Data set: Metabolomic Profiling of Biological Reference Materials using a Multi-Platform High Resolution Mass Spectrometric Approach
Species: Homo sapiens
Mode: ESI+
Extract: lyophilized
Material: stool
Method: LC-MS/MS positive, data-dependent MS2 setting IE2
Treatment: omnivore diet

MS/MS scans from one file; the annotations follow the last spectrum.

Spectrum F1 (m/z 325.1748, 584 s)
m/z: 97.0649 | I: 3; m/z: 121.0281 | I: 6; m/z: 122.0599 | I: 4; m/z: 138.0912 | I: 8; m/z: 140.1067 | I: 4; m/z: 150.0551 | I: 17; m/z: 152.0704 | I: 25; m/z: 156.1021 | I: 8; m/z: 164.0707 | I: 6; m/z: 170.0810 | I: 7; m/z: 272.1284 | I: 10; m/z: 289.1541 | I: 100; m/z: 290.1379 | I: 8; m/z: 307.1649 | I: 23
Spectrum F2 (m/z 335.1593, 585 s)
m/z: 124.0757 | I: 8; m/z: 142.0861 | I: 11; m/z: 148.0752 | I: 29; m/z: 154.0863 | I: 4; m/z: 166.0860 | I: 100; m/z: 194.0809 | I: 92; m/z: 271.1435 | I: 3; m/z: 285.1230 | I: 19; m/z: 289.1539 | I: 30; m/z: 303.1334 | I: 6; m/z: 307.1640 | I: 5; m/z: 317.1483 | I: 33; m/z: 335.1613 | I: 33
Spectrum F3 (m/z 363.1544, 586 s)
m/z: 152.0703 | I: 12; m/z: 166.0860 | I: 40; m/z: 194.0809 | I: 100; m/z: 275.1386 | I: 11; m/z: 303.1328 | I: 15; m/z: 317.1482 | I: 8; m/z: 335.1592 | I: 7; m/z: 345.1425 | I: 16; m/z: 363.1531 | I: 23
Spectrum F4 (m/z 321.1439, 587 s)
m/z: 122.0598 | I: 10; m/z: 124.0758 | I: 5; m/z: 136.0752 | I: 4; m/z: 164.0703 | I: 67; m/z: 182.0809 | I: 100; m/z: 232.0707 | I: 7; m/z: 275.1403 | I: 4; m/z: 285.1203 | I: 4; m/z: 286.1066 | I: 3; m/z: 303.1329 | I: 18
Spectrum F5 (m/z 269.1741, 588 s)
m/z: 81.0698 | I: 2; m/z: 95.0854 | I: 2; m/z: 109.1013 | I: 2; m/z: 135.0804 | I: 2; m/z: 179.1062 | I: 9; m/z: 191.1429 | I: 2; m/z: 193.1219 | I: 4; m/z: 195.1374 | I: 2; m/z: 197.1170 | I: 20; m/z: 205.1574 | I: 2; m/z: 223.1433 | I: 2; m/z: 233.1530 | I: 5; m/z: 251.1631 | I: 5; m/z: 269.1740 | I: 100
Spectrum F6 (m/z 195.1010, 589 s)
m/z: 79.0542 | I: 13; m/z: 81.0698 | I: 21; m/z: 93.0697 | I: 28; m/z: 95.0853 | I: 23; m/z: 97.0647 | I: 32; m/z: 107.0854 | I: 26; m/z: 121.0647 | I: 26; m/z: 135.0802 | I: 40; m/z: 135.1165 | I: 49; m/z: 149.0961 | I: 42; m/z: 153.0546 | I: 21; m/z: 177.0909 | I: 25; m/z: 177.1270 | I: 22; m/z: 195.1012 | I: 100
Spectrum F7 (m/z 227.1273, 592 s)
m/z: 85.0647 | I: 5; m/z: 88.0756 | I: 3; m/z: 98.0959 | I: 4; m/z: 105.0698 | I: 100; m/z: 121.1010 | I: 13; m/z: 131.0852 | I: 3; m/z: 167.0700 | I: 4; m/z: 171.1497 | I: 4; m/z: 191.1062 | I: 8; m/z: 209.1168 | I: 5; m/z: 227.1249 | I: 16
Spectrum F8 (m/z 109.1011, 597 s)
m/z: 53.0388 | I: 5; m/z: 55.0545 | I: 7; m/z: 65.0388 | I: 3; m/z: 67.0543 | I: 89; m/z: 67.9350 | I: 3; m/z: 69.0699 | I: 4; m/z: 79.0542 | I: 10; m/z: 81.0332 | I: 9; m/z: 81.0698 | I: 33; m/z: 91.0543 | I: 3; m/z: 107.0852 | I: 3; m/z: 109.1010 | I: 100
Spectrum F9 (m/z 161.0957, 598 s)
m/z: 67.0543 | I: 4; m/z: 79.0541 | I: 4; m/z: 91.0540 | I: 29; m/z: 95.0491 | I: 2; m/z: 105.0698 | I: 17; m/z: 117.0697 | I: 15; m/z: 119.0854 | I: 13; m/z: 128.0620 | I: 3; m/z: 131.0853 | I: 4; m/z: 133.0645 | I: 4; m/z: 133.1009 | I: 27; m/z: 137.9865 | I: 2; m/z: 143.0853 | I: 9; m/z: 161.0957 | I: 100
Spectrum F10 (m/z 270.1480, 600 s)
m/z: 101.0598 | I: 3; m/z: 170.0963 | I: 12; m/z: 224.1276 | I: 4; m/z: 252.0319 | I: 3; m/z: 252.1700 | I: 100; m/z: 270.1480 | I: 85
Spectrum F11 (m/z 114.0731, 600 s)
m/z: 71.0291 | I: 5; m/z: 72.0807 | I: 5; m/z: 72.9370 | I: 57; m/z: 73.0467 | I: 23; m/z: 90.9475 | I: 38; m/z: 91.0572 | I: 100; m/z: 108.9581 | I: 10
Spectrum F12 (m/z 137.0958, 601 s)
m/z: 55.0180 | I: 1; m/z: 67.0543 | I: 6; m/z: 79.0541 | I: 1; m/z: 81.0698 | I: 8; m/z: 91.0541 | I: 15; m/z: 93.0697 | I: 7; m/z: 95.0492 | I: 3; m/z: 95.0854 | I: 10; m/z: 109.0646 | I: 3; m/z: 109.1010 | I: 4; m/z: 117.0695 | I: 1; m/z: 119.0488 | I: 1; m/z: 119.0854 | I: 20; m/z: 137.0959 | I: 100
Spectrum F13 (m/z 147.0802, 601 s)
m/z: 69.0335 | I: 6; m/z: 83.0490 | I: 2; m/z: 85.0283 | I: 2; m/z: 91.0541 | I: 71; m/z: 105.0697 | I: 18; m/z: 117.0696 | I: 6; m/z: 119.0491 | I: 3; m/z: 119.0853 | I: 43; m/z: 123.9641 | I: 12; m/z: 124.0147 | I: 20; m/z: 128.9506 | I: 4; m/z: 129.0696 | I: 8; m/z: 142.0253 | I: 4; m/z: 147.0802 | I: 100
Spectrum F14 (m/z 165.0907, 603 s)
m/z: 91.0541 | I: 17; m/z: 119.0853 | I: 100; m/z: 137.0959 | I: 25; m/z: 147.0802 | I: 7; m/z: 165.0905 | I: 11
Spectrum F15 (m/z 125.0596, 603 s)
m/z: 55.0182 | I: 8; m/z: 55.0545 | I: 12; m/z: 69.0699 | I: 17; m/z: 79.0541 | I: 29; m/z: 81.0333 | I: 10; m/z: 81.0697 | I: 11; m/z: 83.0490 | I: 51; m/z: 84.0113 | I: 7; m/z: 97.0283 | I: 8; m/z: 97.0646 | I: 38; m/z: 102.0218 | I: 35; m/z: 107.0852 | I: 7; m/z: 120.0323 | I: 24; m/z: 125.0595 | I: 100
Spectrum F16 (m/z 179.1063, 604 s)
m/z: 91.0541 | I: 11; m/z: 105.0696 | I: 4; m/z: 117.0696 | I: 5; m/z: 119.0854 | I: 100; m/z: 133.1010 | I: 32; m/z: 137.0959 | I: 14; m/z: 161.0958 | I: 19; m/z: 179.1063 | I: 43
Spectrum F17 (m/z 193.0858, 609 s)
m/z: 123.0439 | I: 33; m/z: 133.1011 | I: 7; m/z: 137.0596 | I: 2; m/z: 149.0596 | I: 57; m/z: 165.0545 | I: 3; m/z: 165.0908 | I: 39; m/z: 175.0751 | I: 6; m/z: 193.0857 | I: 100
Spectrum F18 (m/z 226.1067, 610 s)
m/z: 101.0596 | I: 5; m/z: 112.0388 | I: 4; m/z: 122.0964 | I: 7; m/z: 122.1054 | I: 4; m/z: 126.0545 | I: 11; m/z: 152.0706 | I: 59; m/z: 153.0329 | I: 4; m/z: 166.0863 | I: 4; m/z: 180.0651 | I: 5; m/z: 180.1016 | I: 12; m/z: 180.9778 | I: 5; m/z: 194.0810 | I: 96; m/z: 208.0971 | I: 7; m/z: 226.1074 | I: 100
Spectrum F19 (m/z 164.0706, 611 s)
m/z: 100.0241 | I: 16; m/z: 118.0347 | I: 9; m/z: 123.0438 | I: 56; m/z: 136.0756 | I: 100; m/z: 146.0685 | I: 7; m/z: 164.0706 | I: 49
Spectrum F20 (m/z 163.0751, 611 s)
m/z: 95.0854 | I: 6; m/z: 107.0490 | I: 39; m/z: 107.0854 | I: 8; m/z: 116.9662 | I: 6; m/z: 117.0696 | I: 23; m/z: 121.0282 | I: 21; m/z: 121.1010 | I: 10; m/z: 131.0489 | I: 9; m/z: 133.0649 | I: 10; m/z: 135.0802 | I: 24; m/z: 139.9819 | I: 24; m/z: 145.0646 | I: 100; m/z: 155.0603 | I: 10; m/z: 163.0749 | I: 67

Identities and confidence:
F1 (325.1748): Likely formula C16H24N2O5 ([M+H]+, ion C16H25N2O5+). Confidence 0.74.
Peak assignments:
  m/z 121.0281 C7H5O2+
  m/z 122.0599 C7H8NO+
  m/z 138.0912 C8H12NO+
  m/z 140.1067 C8H14NO+
  m/z 150.0551 C8H8NO2+
  m/z 152.0704 C8H10NO2+
  m/z 156.1021 C8H14NO2+
  m/z 164.0707 C9H10NO2+
  m/z 170.0810 C8H12NO3+
  m/z 272.1284 C16H18NO3+ (loss of 2 H2O + NH3)
  m/z 289.1541 C16H21N2O3+ (loss of 2 H2O)
  m/z 290.1379 C16H20NO4+ (loss of H2O + NH3)
  m/z 307.1649 C16H23N2O4+ (loss of H2O)
F2 (335.1593): Ion formula C17H23N2O5+; adduct and structure open.
Peak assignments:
  m/z 124.0757 C7H10NO+
  m/z 142.0861 C7H12NO2+
  m/z 148.0752 C9H10NO+
  m/z 166.0860 C9H12NO2+
  m/z 194.0809 C10H12NO3+
  m/z 285.1230 C16H17N2O3+ (loss of CH6O2)
  m/z 289.1539 C16H21N2O3+ (loss of CH2O2)
  m/z 303.1334 C16H19N2O4+ (loss of CH4O)
  m/z 307.1640 C16H23N2O4+ (loss of CO)
  m/z 317.1483 C17H21N2O4+ (loss of H2O)
  m/z 335.1613 precursor
F3 (363.1544): Tentative composition C18H23N2O6+. Confidence 0.50.
Peak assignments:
  m/z 152.0703 C8H10NO2+
  m/z 166.0860 C9H12NO2+
  m/z 194.0809 C10H12NO3+
  m/z 275.1386 C15H19N2O3+ (loss of C3H4O3)
  m/z 303.1328 C16H19N2O4+ (loss of C2H4O2)
  m/z 317.1482 C17H21N2O4+ (loss of CH2O2)
  m/z 335.1592 C17H23N2O5+ (loss of CO)
  m/z 363.1531 precursor
F4 (321.1439): Ion formula C16H21N2O5+; adduct and structure open. Confidence 0.98.
Peak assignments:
  m/z 122.0598 C7H8NO+
  m/z 124.0758 C7H10NO+
  m/z 136.0752 C8H10NO+
  m/z 164.0703 C9H10NO2+
  m/z 182.0809 C9H12NO3+
  m/z 303.1329 C16H19N2O4+ (loss of H2O)
F5 (269.1741): Ion formula C15H25O4+; adduct and structure open.
Peak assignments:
  m/z 81.0698 C6H9+
  m/z 95.0854 C7H11+
  m/z 109.1013 C8H13+
  m/z 135.0804 C9H11O+
  m/z 179.1062 C11H15O2+ (loss of C4H10O2)
  m/z 191.1429 C13H19O+ (loss of C2H6O3)
  m/z 193.1219 C12H17O2+ (loss of C3H8O2)
  m/z 195.1374 C12H19O2+ (loss of C3H6O2)
  m/z 197.1170 C11H17O3+ (loss of C4H8O)
  m/z 205.1574 C14H21O+ (loss of CH2O2 + H2O)
  m/z 233.1530 C15H21O2+ (loss of 2 H2O)
  m/z 251.1631 C15H23O3+ (loss of H2O)
  m/z 269.1740 precursor
F6 (195.1010): Ion formula C11H15O3+; adduct and structure open.
Peak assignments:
  m/z 79.0542 C6H7+
  m/z 81.0698 C6H9+
  m/z 93.0697 C7H9+
  m/z 95.0853 C7H11+
  m/z 97.0647 C6H9O+ (loss of C5H6O2)
  m/z 107.0854 C8H11+ (loss of C3H4O3)
  m/z 121.0647 C8H9O+ (loss of C3H6O2)
  m/z 135.0802 C9H11O+ (loss of C2H4O2)
  m/z 149.0961 C10H13O+ (loss of CH2O2)
  m/z 153.0546 C8H9O3+ (loss of C3H6)
  m/z 177.0909 C11H13O2+ (loss of H2O)
  m/z 195.1012 precursor
F7 (227.1273): Likely formula C12H18O4 ([M+H]+, ion C12H19O4+).
Peak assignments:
  m/z 85.0647 C5H9O+
  m/z 105.0698 C8H9+
  m/z 121.1010 C9H13+
  m/z 167.0700 C9H11O3+ (loss of C3H8O)
  m/z 191.1062 C12H15O2+ (loss of 2 H2O)
  m/z 209.1168 C12H17O3+ (loss of H2O)
  m/z 227.1249 precursor
F8 (109.1011): Ion formula C8H13+; adduct and structure open. Confidence 1.00.
Peak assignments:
  m/z 53.0388 C4H5+ (loss of C4H8)
  m/z 55.0545 C4H7+ (loss of C4H6)
  m/z 67.0543 C5H7+ (loss of C3H6)
  m/z 69.0699 C5H9+ (loss of C3H4)
  m/z 79.0542 C6H7+ (loss of C2H6)
  m/z 81.0698 C6H9+ (loss of C2H4)
  m/z 109.1010 precursor
F9 (161.0957): Ion formula C11H13O+; adduct and structure open.
Peak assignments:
  m/z 67.0543 C5H7+ (loss of C6H6O)
  m/z 79.0541 C6H7+ (loss of C5H6O)
  m/z 91.0540 C7H7+ (loss of C4H6O)
  m/z 95.0491 C6H7O+ (loss of C5H6)
  m/z 105.0698 C8H9+ (loss of C3H4O)
  m/z 117.0697 C9H9+ (loss of C2H4O)
  m/z 119.0854 C9H11+ (loss of C2H2O)
  m/z 128.0620 C10H8+•
  m/z 131.0853 C10H11+ (loss of CH2O)
  m/z 133.0645 C9H9O+ (loss of C2H4)
  m/z 133.1009 C10H13+ (loss of CO)
  m/z 143.0853 C11H11+ (loss of H2O)
  m/z 161.0957 precursor
F10 (270.1480): No annotation.
F11 (114.0731): Unknown.
F12 (137.0958): Ion formula C9H13O+; adduct and structure open. Confidence 1.00. Possibly an in-source product of F14.
Peak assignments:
  m/z 55.0180 C3H3O+ (loss of C6H10)
  m/z 67.0543 C5H7+ (loss of C4H6O)
  m/z 79.0541 C6H7+ (loss of C3H6O)
  m/z 81.0698 C6H9+ (loss of C3H4O)
  m/z 91.0541 C7H7+ (loss of C2H6O)
  m/z 93.0697 C7H9+ (loss of C2H4O)
  m/z 95.0492 C6H7O+ (loss of C3H6)
  m/z 95.0854 C7H11+ (loss of C2H2O)
  m/z 109.0646 C7H9O+ (loss of C2H4)
  m/z 109.1010 C8H13+ (loss of CO)
  m/z 119.0854 C9H11+ (loss of H2O)
  m/z 137.0959 precursor
F13 (147.0802): Ion formula C10H11O+; adduct and structure open.
Peak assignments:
  m/z 69.0335 C4H5O+ (loss of C6H6)
  m/z 91.0541 C7H7+ (loss of C3H4O)
  m/z 105.0697 C8H9+ (loss of C2H2O)
  m/z 117.0696 C9H9+ (loss of CH2O)
  m/z 119.0853 C9H11+ (loss of CO)
  m/z 129.0696 C10H9+ (loss of H2O)
  m/z 147.0802 precursor
F14 (165.0907): Ion formula C10H13O2+; adduct and structure open.
Peak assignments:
  m/z 91.0541 C7H7+ (loss of C3H6O2)
  m/z 119.0853 C9H11+ (loss of CH2O2)
  m/z 137.0959 C9H13O+ (loss of CO)
  m/z 147.0802 C10H11O+ (loss of H2O)
  m/z 165.0905 precursor
F15 (125.0596): Ion formula C7H9O2+; adduct and structure open.
Peak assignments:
  m/z 55.0182 C3H3O+ (loss of C4H6O)
  m/z 55.0545 C4H7+ (loss of C3H2O2)
  m/z 69.0699 C5H9+ (loss of C2O2)
  m/z 79.0541 C6H7+ (loss of CH2O2)
  m/z 81.0333 C5H5O+ (loss of C2H4O)
  m/z 81.0697 C6H9+ (loss of CO2)
  m/z 83.0490 C5H7O+ (loss of C2H2O)
  m/z 97.0283 C5H5O2+ (loss of C2H4)
  m/z 97.0646 C6H9O+ (loss of CO)
  m/z 125.0595 precursor
F16 (179.1063): Ion formula C11H15O2+; adduct and structure open.
Peak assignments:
  m/z 91.0541 C7H7+ (loss of C4H8O2)
  m/z 117.0696 C9H9+ (loss of C2H6O2)
  m/z 119.0854 C9H11+ (loss of C2H4O2)
  m/z 133.1010 C10H13+ (loss of CH2O2)
  m/z 137.0959 C9H13O+ (loss of C2H2O)
  m/z 161.0958 C11H13O+ (loss of H2O)
  m/z 179.1063 precursor
F17 (193.0858): Ion formula C11H13O3+; adduct and structure open.
Peak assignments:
  m/z 123.0439 C7H7O2+ (loss of C4H6O)
  m/z 149.0596 C9H9O2+ (loss of C2H4O)
  m/z 165.0545 C9H9O3+ (loss of C2H4)
  m/z 165.0908 C10H13O2+ (loss of CO)
  m/z 175.0751 C11H11O2+ (loss of H2O)
  m/z 193.0857 precursor
F18 (226.1067): Likely formula C11H15NO4 ([M+H]+, ion C11H16NO4+). Confidence 0.88.
Peak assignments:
  m/z 101.0596 C5H9O2+
  m/z 112.0388 C5H6NO2+
  m/z 122.0964 C8H12N+
  m/z 126.0545 C6H8NO2+
  m/z 152.0706 C8H10NO2+ (loss of C3H6O2)
  m/z 166.0863 C9H12NO2+ (loss of C2H4O2)
  m/z 180.0651 C9H10NO3+ (loss of C2H6O)
  m/z 180.1016 C10H14NO2+ (loss of CH2O2)
  m/z 194.0810 C10H12NO3+ (loss of CH4O)
  m/z 208.0971 C11H14NO3+ (loss of H2O)
  m/z 226.1074 precursor
F19 (164.0706): Ion formula C9H10NO2+; adduct and structure open. Confidence 0.99.
Peak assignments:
  m/z 123.0438 C7H7O2+ (loss of C2H3N)
  m/z 136.0756 C8H10NO+ (loss of CO)
  m/z 164.0706 precursor
F20 (163.0751): Ion formula C10H11O2+; adduct and structure open.
Peak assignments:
  m/z 107.0490 C7H7O+ (loss of C3H4O)
  m/z 107.0854 C8H11+ (loss of C2O2)
  m/z 117.0696 C9H9+ (loss of CH2O2)
  m/z 121.0282 C7H5O2+ (loss of C3H6)
  m/z 131.0489 C9H7O+ (loss of CH4O)
  m/z 133.0649 C9H9O+ (loss of CH2O)
  m/z 135.0802 C9H11O+ (loss of CO)
  m/z 145.0646 C10H9O+ (loss of H2O)
  m/z 163.0749 precursor
